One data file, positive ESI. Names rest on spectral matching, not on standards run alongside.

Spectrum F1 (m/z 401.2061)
+++ (above 20% of base peak): 310.1431 [C19H20NO3+ (loss of C3H9NO2)], 323.1747 [C20H23N2O2+ (loss of C2H6O3)], 401.2065 [C22H29N2O5+ (precursor)]. ++ (5-20%): 280.1324 [C18H18NO2+ (loss of C4H11NO3)], 292.1324 [C19H18NO2+ (loss of C3H11NO3)], 383.1958 [C22H27N2O4+ (loss of H2O)]. + (below 5%): 188.1066 [C12H14NO+], 264.1379 [C18H18NO+ (loss of C4H11NO4)], 268.1326 [C17H18NO2+ (loss of C5H11NO3)], 306.1483 [C20H20NO2+ (loss of C2H9NO3)].
Annotation?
C22H29N2O5+; most likely C22H28N2O5 as [M+H]+. No structure assigned. Eluted at 4.0 min.

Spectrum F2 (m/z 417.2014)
+++ (above 20% of base peak): 204.0652 [C11H10NO3+], 214.1433 [C11H20NO3+], 417.2010 [C22H29N2O6+ (precursor)]. ++ (5-20%): 110.0965 [C7H12N+], 270.1330 [C13H20NO5+ (loss of C9H9NO)], 272.1487 [C13H22NO5+ (loss of C9H7NO)], 371.1958 [C21H27N2O4+ (loss of CH2O2)]. + (below 5%): 160.0755 [C10H10NO+], 162.0546 [C9H8NO2+], 226.1432 [C12H20NO3+ (loss of C10H9NO3)], 313.1541 [C18H21N2O3+ (loss of C4H8O3)], 399.1913 [C22H27N2O5+ (loss of H2O)].
Annotation?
C22H29N2O6+; most likely C22H28N2O6 as [M+H]+. No structure assigned. Class: Corynanthean-type alkaloids. Eluted at 3.6 min.
Possible structures for C22H28N2O6 [M+H]+ (probability): CCC1CN2C(C(=O)O)Cc3c([nH]c4ccc(O)cc34)C2CC1C(CO)C(=O)OC: 0.44; not listed: 0.56

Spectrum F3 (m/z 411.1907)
+++ (above 20% of base peak): 411.1898 [C23H27N2O5+ (precursor)]. ++ (5-20%): 172.0753 [C11H10NO+], 351.1696 [C21H23N2O3+ (loss of C2H4O2)]. + (below 5%): 160.0753 [C10H10NO+], 166.0860 [C9H12NO2+], 173.0830 [C11H11NO+•], 179.0313, 186.0908 [C12H12NO+], 238.1239, 240.1403, 249.0732, 249.1110 [C14H17O4+ (loss of C9H10N2O)], 255.0834, 291.1485 [C19H19N2O+ (loss of C4H8O4)], 319.1431 [C20H19N2O2+ (loss of C3H8O3)], 339.1699 [C20H23N2O3+ (loss of C3H4O2)], 370.1833, 393.1788.
Identity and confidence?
C23H27N2O5+; most likely C23H26N2O5 as [M+H]+. No structure assigned. Eluted at 4.3 min.

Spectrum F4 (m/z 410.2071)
+++ (above 20% of base peak): 410.2067 [C23H28N3O4+ (precursor)]. ++ (5-20%): 179.0699 [C10H11O3+], 349.1901 [C22H25N2O2+ (loss of CH3NO2)], 369.1801 [C21H25N2O4+ (loss of C2H3N)], 392.1970 [C23H26N3O3+ (loss of H2O)], 393.1808 [C23H25N2O4+ (loss of NH3)]. + (below 5%): 108.0810 [C7H10N+], 109.0649 [C7H9O+], 167.1056 [C10H15O2+], 180.0731, 188.0911 [C8H14NO4+], 226.0861 [C14H12NO2+ (loss of C9H16N2O2)], 292.1323 [C19H18NO2+ (loss of C4H10N2O2)], 309.1556, 329.0537, 352.1544 [C21H22NO4+ (loss of C2H6N2)], 374.1855 [C23H24N3O2+ (loss of 2 H2O)], 375.1701 [C23H23N2O3+ (loss of H2O + NH3)].
What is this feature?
Best ion formula, uncertain: C23H28N3O4+. Eluted at 3.8 min.

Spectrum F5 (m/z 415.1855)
+++ (above 20% of base peak): 204.0652 [C11H10NO3+], 212.1277 [C11H18NO3+], 415.1845 [C22H27N2O6+ (precursor)]. ++ (5-20%): 108.0809 [C7H10N+], 162.0547 [C9H8NO2+], 270.1329 [C13H20NO5+ (loss of C9H7NO)], 369.1801 [C21H25N2O4+ (loss of CH2O2)]. + (below 5%): 160.0753 [C10H10NO+], 224.1276 [C12H18NO3+ (loss of C10H9NO3)], 268.1173 [C13H18NO5+ (loss of C9H9NO)], 311.1386 [C18H19N2O3+ (loss of C4H8O3)].
Identity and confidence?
C22H27N2O6+; most likely C22H26N2O6 as [M+H]+. No structure assigned. Eluted at 3.5 min.

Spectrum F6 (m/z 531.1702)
+++ (above 20% of base peak): 207.0648 [C11H11O4+]. ++ (5-20%): 166.0860, 175.0387 [C10H7O3+], 369.1802.
Identity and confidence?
Composition C23H31O14+; not identified further. Class: Cinnamic acids and derivatives. Eluted at 3.7 min.

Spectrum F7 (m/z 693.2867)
+++ (above 20% of base peak): 369.1803 [C21H25N2O4+], 693.2841 [C33H45N2O14+ (precursor)]. ++ (5-20%): 297.1230 [C17H17N2O3+], 337.1539 [C20H21N2O3+], 499.2066 [C26H31N2O8+ (loss of C7H14O6)], 531.2339 [C27H35N2O9+ (loss of C6H10O5)].
Identity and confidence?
C33H45N2O14+; most likely C33H44N2O14 as [M+H]+. No structure assigned. Class: Organooxygen compounds. Eluted at 4.4 min.

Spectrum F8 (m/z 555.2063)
+++ (above 20% of base peak): 179.0699 [C10H11O3+], 197.0803 [C10H13O4+]. ++ (5-20%): 109.0648 [C7H9O+], 133.0645 [C9H9O+], 151.0751 [C9H11O2+], 161.0593 [C10H9O2+], 341.1225 [C16H21O8+]. + (below 5%): 137.0591 [C8H9O2+], 323.1102.
What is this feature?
Composition C26H35O13+; not identified further. Eluted at 3.2 min.

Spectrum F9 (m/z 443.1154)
+++ (above 20% of base peak): 281.0625 [C11H14NaO7+ (loss of C6H10O5)], 443.1158 [C17H24NaO12+ (precursor)]. ++ (5-20%): 203.0519 [C6H12NaO6+], 249.0368 [C10H10NaO6+ (loss of C7H14O6)], 263.0522 [C11H12NaO6+ (loss of C6H12O6)], 265.0671 [C11H14NaO6+ (loss of C6H10O6)].
Annotation?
C17H24NaO12+; most likely C17H24O12 as [M+Na]+. No structure assigned. Class: Prenol lipids. Eluted at 2.1 min.

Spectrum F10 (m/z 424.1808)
+++ (above 20% of base peak): 139.0387 [C7H7O3+], 183.0649 [C9H11O4+], 195.0648 [C10H11O4+], 209.0805 [C11H13O4+], 227.0907 [C11H15O5+ (loss of C6H15NO6)]. ++ (5-20%): 131.0342 [C5H7O4+], 141.0542 [C7H9O3+], 149.0594 [C9H9O2+], 155.0335, 167.0698 [C9H11O3+], 177.0541 [C10H9O3+], 181.0855 [C10H13O3+]. + (below 5%): 127.0388 [C6H7O3+], 157.0497 [C7H9O4+], 191.0692 [C11H11O3+].
Which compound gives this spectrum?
Morroniside, C17H26O11, [M+NH4]+, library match (level 2). SMILES COC(=O)C1=COC(OC2OC(CO)C(O)C(O)C2O)C2C(C)OC(O)CC12 Isomers are not excluded. (Organooxygen compounds). Eluted at 2.7 min.

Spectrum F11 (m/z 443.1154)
+++ (above 20% of base peak): 281.0623 [C11H14NaO7+ (loss of C6H10O5)], 443.1158 [C17H24NaO12+ (precursor)]. ++ (5-20%): 203.0524 [C6H12NaO6+], 249.0375 [C10H10NaO6+ (loss of C7H14O6)], 263.0523 [C11H12NaO6+ (loss of C6H12O6)], 265.0667. + (below 5%): 93.9943, 118.9225, 370.1939.
What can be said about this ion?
C17H24NaO12+; most likely C17H24O12 as [M+Na]+. No structure assigned. Class: Prenol lipids. Eluted at 3.3 min.

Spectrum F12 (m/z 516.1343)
+++ (above 20% of base peak): 153.0179 [C7H5O4+], 167.0335 [C8H7O4+], 171.0283 [C7H7O5+]. ++ (5-20%): 127.0387 [C6H7O3+], 139.0385 [C7H7O3+], 315.0705 [C13H15O9+]. + (below 5%): 85.0292 [C4H5O2+], 145.0500 [C6H9O4+].
Which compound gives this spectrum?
C21H26NO14+; most likely C21H22O14 as [M+NH4]+. No structure assigned. Eluted at 3.4 min.

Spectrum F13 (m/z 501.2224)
+++ (above 20% of base peak): 441.2010 [C24H29N2O6+ (loss of C2H4O2)], 501.2221 [C26H33N2O8+ (precursor)]. ++ (5-20%): 411.1905 [C23H27N2O5+ (loss of C3H6O3)]. + (below 5%): 381.1794 [C22H25N2O4+ (loss of C4H8O4)], 398.1588 [C22H24NO6+ (loss of C4H9NO2)], 423.1916 [C24H27N2O5+ (loss of C2H6O3)], 483.2137.
Annotation?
C26H33N2O8+; most likely C26H32N2O8 as [M+H]+. No structure assigned. Eluted at 2.0 min.

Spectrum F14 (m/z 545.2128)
+++ (above 20% of base peak): 351.1348, 383.1589 [C21H23N2O5+ (loss of C6H10O5)]. ++ (5-20%): 185.0708 [C11H9N2O+], 313.1180 [C17H17N2O4+], 333.1228 [C20H17N2O3+], 365.1476. + (below 5%): 281.0911 [C16H13N2O3+].
Annotation?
C27H33N2O10+; most likely C27H32N2O10 as [M+H]+. No structure assigned. Class: Prenol lipids. Eluted at 3.6 min.

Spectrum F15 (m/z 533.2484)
+++ (above 20% of base peak): 160.0754 [C10H10NO+], 533.2488 [C27H37N2O9+ (precursor)]. ++ (5-20%): 212.1277 [C11H18NO3+], 224.1277 [C12H18NO3+], 371.1953 [C21H27N2O4+ (loss of C6H10O5)]. + (below 5%): 202.0858 [C12H12NO2+], 353.1856 [C21H25N2O3+ (loss of C6H12O6)].
What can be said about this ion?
C27H37N2O9+; most likely C27H36N2O9 as [M+H]+. No structure assigned. Class: Corynanthean-type alkaloids. Eluted at 3.3 min.
Possible structures for C27H36N2O9 [M+H]+ (probability): CC=C1CN2CCc3c([nH]c4cccc(OC5OC(CO)C(O)C(O)C5O)c34)C2CC1C(CO)C(=O)OC (in silico): 0.15; not listed: 0.85

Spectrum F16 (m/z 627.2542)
+++ (above 20% of base peak): 609.2430 [C32H36F2N4O4P+ (loss of H2O)], 627.2532 [C32H38F2N4O5P+ (precursor)]. ++ (5-20%): 303.0479, 311.1754. + (below 5%): 102.9048, 137.0223, 319.0448, 421.2726, 432.0850, 473.2262, 508.8641, 591.2277, 602.6021, 619.8638.
Annotation?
Level 4: C32H37F2N4O5P | [M+H]+. Eluted at 3.6 min.

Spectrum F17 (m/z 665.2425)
+++ (above 20% of base peak): 137.0595 [C8H9O2+], 161.0595 [C10H9O2+], 163.0750 [C10H11O2+], 175.0751 [C11H11O2+], 279.1004 [C18H15O3+], 291.1009 [C19H15O3+], 311.1272 [C19H19O4+], 323.1269 [C20H19O4+]. ++ (5-20%): 85.0288 [C4H5O2+], 97.0287 [C5H5O2+], 127.0388 [C6H7O3+], 187.0751 [C12H11O2+], 199.0748 [C13H11O2+], 251.1059 [C17H15O2+], 263.1058 [C18H15O2+], 325.1419.
Which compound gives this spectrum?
Composition C32H41O15+; not identified further. Class: 2-arylbenzofuran flavonoids. Eluted at 4.0 min.

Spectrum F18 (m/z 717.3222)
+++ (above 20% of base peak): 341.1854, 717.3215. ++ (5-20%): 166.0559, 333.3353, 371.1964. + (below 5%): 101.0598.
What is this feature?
Unknown. Eluted at 2.1 min.

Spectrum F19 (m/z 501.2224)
+++ (above 20% of base peak): 441.2010 [C24H29N2O6+ (loss of C2H4O2)], 501.2220 [C26H33N2O8+ (precursor)]. ++ (5-20%): 411.1905 [C23H27N2O5+ (loss of C3H6O3)]. + (below 5%): 381.1803 [C22H25N2O4+ (loss of C4H8O4)], 483.2114 [C26H31N2O7+ (loss of H2O)].
What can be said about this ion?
C26H33N2O8+; most likely C26H32N2O8 as [M+H]+. No structure assigned. Eluted at 3.6 min.

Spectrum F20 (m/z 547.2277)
+++ (above 20% of base peak): 284.1276 [C17H18NO3+], 335.1381 [C20H19N2O3+], 367.1642 [C21H23N2O4+ (loss of C6H12O6)], 385.1747 [C21H25N2O5+ (loss of C6H10O5)], 547.2257 [C27H35N2O10+ (precursor)]. ++ (5-20%): 85.0301, 106.0667, 265.1329 [C17H17N2O+], 324.1223 [C19H18NO4+], 325.1539 [C19H21N2O3+], 338.1375 [C20H20NO4+], 349.1537 [C21H21N2O3+ (loss of C6H14O7)], 350.1374 [C21H20NO4+ (loss of C6H15NO6)], 353.1484 [C20H21N2O4+ (loss of C7H14O6)], 529.2160 [C27H33N2O9+ (loss of H2O)]. + (below 5%): 127.0403, 294.1119 [C18H16NO3+], 306.1116 [C19H16NO3+].
Annotation?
C27H35N2O10+; most likely C27H34N2O10 as [M+H]+. No structure assigned. Eluted at 3.9 min.

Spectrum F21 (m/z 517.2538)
+++ (above 20% of base peak): 355.2010 [C21H27N2O3+ (loss of C6H10O5)], 517.2540 [C27H37N2O8+ (precursor)]. ++ (5-20%): 188.1067 [C12H14NO+], 337.1901 [C21H25N2O2+ (loss of C6H12O6)], 338.1746 [C21H24NO3+ (loss of C6H13NO5)], 499.2424 [C27H35N2O7+ (loss of H2O)]. + (below 5%): 85.0290 [C4H5O2+], 127.0389 [C6H7O3+], 136.0755 [C8H10NO+], 162.0909 [C10H12NO+], 176.1067 [C11H14NO+], 180.1014 [C10H14NO2+], 202.1226 [C13H16NO+], 268.1329 [C17H18NO2+], 319.1803 [C21H23N2O+ (loss of C6H14O7)], 320.1642 [C21H22NO2+ (loss of C6H15NO6)], 321.1951 [C21H25N2O+ (loss of C6H12O7)], 500.2222.
Identity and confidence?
Composition C27H37N2O8+; not identified further. Eluted at 4.0 min.

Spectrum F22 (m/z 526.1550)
+++ (above 20% of base peak): 164.0702 [C9H10NO2+], 210.0757 [C10H12NO4+]. ++ (5-20%): 192.0653 [C10H10NO3+].
What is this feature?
Best ion formula, uncertain: C23H28NO13+. Eluted at 2.4 min.

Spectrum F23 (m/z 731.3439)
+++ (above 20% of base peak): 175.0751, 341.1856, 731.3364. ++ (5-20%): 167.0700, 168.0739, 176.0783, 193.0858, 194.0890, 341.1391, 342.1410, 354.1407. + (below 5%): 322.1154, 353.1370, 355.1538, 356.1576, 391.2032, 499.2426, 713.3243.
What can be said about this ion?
No annotation. Eluted at 4.1 min.

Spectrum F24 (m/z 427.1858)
+++ (above 20% of base peak): 427.1856 [C23H27N2O6+ (precursor)]. ++ (5-20%): 160.0755 [C10H10NO+], 166.0860 [C9H12NO2+], 265.0677, 325.1541 [C19H21N2O3+ (loss of C4H6O3)], 335.1387 [C20H19N2O3+ (loss of C3H8O3)], 367.1643 [C21H23N2O4+ (loss of C2H4O2)], 385.1728, 386.2141. + (below 5%): 146.0596 [C9H8NO+], 208.0957 [C11H14NO3+], 238.1065 [C12H16NO4+ (loss of C11H11NO2)], 280.1173 [C14H18NO5+ (loss of C9H9NO)], 293.1276 [C18H17N2O2+ (loss of C5H10O4)], 349.1537 [C21H21N2O3+ (loss of C2H6O3)], 353.1483 [C20H21N2O4+ (loss of C3H6O2)], 381.1794 [C22H25N2O4+ (loss of CH2O2)], 409.1745 [C23H25N2O5+ (loss of H2O)].
Best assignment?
C23H27N2O6+; most likely C23H26N2O6 as [M+H]+. No structure assigned. Eluted at 4.1 min.

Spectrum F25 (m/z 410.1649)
+++ (above 20% of base peak): 169.0491 [C8H9O4+], 195.0648 [C10H11O4+], 213.0753 [C10H13O5+ (loss of C6H15NO6)]. ++ (5-20%): 125.0231 [C6H5O3+], 127.0388 [C6H7O3+], 151.0747 [C9H11O2+], 167.0698 [C9H11O3+], 177.0543 [C10H9O3+], 369.1805, 392.1961, 393.1812. + (below 5%): 133.0646 [C9H9O+].
What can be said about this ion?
C16H28NO11+; most likely C16H24O11 as [M+NH4]+. No structure assigned. Eluted at 2.3 min.
Possible structures for C16H24O11 [M+NH4]+ (probability): CC1OC(O)CC2C(C(=O)O)=COC(OC3OC(CO)C(O)C(O)C3O)C12 (in silico): 0.14; CC(O)C1C(OC2OC(CO)C(O)C(O)C2O)OC=C2C(=O)OC(O)CC21 (in silico): 0.03; not listed: 0.83

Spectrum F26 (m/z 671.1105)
+++ (above 20% of base peak): 337.0221, 355.0327, 373.0435, 491.0492, 509.0592. ++ (5-20%): 85.0288 [C4H5O2+], 127.0397, 163.0383, 219.0167, 271.0122, 323.1387, 337.1528, 355.1607, 397.0442, 473.0371, 639.6498. + (below 5%): 297.0269, 371.4330.
Best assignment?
Formula only (level 4): C23H25F3N4O14S, [M+H]+. Eluted at 3.1 min.

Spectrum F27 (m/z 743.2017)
+++ (above 20% of base peak): 303.0493 [C15H11O7+]. ++ (5-20%): 71.0496 [C4H7O+], 85.0287 [C4H5O2+], 367.1639, 435.0906 [C20H19O11+].
Identity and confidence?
Composition C32H39O20+; not identified further. Class: Flavonoids. Eluted at 3.8 min.

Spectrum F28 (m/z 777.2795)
+++ (above 20% of base peak): 139.0386 [C7H7O3+], 177.0542 [C10H9O3+], 183.0648 [C9H11O4+], 195.0648 [C10H11O4+], 209.0807 [C11H13O4+], 227.0908 [C11H15O5+]. ++ (5-20%): 127.0387 [C6H7O3+], 141.0542 [C7H9O3+], 155.0338 [C7H7O4+], 167.0698 [C9H11O3+], 181.0500 [C9H9O4+], 181.0852 [C10H13O3+], 303.0507, 304.0515, 305.0549, 306.0563, 745.5242. + (below 5%): 149.0595 [C9H9O2+].
Which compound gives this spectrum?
Composition C34H49O20+; not identified further. Eluted at 3.5 min.

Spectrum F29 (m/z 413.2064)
+++ (above 20% of base peak): 396.2036 [C23H28N2O4+•], 413.2120. ++ (5-20%): 175.0989 [C11H13NO+•], 222.1119 [C12H16NO3+ (loss of C11H13NO2)], 353.1853 [C21H25N2O3+ (loss of C2H4O2)], 395.1969 [C23H27N2O4+ (loss of H2O)]. + (below 5%): 180.1014 [C10H14NO2+], 204.1012 [C12H14NO2+], 381.1801 [C22H25N2O4+ (loss of CH4O)].
What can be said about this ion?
C23H29N2O5+; most likely C23H28N2O5 as [M+H]+. No structure assigned. Eluted at 3.6 min.

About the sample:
Organism or sample type: Hedera canariensis
Instrument: Orbitrap Fusion
Setting: botanical garden, adult live plants
Material: stem
Study: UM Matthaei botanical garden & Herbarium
